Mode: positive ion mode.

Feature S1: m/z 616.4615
59.052 : 3; 117.092 : 4 C6H13O2+; 133.085 : 2 C6H13O3+; 175.131 : 6; 184.210 : 1; 202.106 : 1; 202.217 : 19 C12H28NO+; 233.176 : 5 C15H23NO+•; 291.218 : 5 C15H31O5+; 349.261 : 1; 407.307 : 2; 415.264 : 2; 515.198 : 1; 557.200 : 1; 581.428 : 1; 599.434 : 26 C30H63O11+ loss of NH3; 616.461 : 100 C30H66NO11+ precursor
Ion formula C30H66NO11+; adduct and structure open. Class: Organooxygen compounds. Confidence 0.98. Eluted at 35 s.

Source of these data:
Study organism: Homo sapiens
Data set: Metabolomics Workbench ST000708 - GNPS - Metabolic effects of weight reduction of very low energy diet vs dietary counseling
